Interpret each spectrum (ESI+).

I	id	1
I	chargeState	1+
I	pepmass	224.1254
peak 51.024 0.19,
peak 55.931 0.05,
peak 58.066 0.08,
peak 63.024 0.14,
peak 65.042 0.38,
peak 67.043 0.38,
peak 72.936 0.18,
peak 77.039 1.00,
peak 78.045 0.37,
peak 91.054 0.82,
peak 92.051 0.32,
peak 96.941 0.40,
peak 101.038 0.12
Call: The ion is C12H18NO3+. Retention 0.9 min.
Assigned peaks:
- 51.024 C4H3+
- 58.066 C3H8N+
- 63.024 C5H3+
- 77.039 C6H5+
- 91.054 C7H7+
- 92.051 C6H6N+
- 101.038 C8H5+

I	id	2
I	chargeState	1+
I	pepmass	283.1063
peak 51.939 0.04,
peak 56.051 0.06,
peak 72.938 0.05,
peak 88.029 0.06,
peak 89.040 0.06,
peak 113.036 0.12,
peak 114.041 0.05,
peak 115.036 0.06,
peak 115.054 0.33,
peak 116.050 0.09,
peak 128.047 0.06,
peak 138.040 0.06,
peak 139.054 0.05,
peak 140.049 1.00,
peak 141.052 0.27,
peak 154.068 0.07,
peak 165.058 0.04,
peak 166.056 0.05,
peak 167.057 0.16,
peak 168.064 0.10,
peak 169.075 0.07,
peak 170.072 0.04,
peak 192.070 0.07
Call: C16H15N2O3+; most likely C16H14N2O3 as [M+H]+. No structure assigned. Class: Harmala alkaloids. Retention 1.0 min.
Assigned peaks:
- 56.051 C3H6N+
- 113.036 C4H5N2O2+
- 115.054 C9H7+
- 116.050 C8H6N+
- 139.054 C11H7+
- 140.049 C10H6N+
- 168.064 C8H10NO3+
- 169.075 C11H9N2+
Possible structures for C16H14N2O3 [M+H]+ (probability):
- COC(=O)CCC(=O)c1nccc2c1[nH]c1ccccc12 (in silico) 6%
- O=C(O)CCCC(=O)c1nccc2c1[nH]c1ccccc12 (in silico) 4%
- not listed 90%

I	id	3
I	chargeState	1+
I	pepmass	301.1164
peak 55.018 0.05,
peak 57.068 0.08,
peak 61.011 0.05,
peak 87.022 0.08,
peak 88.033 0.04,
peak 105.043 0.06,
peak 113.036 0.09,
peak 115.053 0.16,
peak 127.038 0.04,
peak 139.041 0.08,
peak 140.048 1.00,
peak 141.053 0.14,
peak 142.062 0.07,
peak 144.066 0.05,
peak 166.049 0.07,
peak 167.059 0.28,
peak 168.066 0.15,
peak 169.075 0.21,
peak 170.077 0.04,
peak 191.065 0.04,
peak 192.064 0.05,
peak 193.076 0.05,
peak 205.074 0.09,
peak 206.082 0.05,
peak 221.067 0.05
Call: C16H17N2O4+; most likely C16H16N2O4 as [M+H]+. No structure assigned. Class: Harmala alkaloids. Retention 1.1 min.
Assigned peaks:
- 55.018 C3H3O+
- 57.068 C4H9+
- 105.043 C6H5N2+
- 113.036 C4H5N2O2+
- 115.053 C9H7+
- 127.038 C6H7O3+
- 140.048 C10H6N+
- 144.066 C6H10NO3+
- 166.049 C8H8NO3+
- 167.059 C11H7N2+
- 168.066 C8H10NO3+
- 169.075 C11H9N2+
- 192.064 C10H10NO3+
- 193.076 C13H9N2+
- 205.074 C14H9N2+ loss of C2H8O4
- 206.082 C11H12NO3+ loss of C5H5NO
Possible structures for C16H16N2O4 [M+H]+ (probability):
- 3,4,5-trihydroxy-1-(9H-pyrido[3,4-b]indol-1-yl)pentan-1-one, O=C(CC(O)C(O)CO)c1nccc2c1[nH]c1ccccc12 47%
- O=C(c1nccc2c1[nH]c1ccccc12)C(O)CC(O)CO (in silico) 3%
- not listed 50%

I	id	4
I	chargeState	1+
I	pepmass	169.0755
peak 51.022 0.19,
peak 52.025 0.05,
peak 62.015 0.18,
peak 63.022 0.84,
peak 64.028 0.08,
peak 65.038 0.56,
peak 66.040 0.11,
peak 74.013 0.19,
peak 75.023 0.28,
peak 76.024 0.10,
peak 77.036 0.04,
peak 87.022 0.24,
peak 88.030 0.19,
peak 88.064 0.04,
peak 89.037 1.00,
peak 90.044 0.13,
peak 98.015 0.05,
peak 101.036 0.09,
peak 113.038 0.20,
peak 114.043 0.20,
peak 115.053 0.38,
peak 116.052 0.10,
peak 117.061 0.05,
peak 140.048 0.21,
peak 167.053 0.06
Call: The ion is C11H9N2+. Retention 1.1 min.
Assigned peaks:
- 51.022 C4H3+
- 63.022 C5H3+
- 65.038 C5H5+
- 89.037 C7H5+ loss of C4H4N2
- 113.038 C9H5+ loss of C2H4N2
- 115.053 C9H7+ loss of C2H2N2
- 140.048 C10H6N+ loss of CH3N

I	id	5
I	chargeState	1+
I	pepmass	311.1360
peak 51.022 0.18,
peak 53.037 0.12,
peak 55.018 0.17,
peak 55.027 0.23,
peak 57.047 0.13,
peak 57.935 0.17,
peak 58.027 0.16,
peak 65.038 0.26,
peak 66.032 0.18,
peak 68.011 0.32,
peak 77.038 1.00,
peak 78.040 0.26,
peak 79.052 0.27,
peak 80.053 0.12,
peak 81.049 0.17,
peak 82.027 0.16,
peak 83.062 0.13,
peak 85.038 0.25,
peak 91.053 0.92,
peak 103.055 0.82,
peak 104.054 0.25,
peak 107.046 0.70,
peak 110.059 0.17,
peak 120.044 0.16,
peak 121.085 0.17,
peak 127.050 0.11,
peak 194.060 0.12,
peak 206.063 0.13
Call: C18H19N2O3+; most likely C18H18N2O3 as [M+H]+. No structure assigned. Class: Carboxylic acids and derivatives. Retention 1.3 min.
Assigned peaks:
- 51.022 C4H3+
- 53.037 C4H5+
- 55.018 C3H3O+
- 58.027 C2H4NO+
- 65.038 C5H5+
- 66.032 C4H4N+
- 77.038 C6H5+
- 82.027 C4H4NO+
- 83.062 C4H7N2+
- 85.038 C3H5N2O+
- 91.053 C7H7+
- 103.055 C8H7+
- 110.059 C6H8NO+
- 120.044 C7H6NO+
- 127.050 C5H7N2O2+
- 194.060 C13H8NO+
Possible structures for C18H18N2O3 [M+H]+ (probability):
- cyclo(L-Tyr-Phe), O=C1NC(Cc2ccc(O)cc2)C(=O)NC1Cc1ccccc1 33%
- not listed 67%

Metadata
Sample origin: Antarctic bacteria
Instrument: Agilent QTOF
Study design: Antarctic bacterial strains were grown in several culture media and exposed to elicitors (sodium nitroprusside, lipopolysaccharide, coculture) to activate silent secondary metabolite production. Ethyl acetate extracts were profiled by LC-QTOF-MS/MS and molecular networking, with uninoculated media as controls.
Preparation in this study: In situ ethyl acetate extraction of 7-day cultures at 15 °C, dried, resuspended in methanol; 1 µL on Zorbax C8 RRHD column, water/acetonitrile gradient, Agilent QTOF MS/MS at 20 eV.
Sample metadata: treatment: lipopolysaccharide (LPS); medium: IMA
Study: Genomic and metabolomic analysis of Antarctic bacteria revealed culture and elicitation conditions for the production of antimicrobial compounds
Tags: Metabolome, Antarctic, Bacteria
Accession: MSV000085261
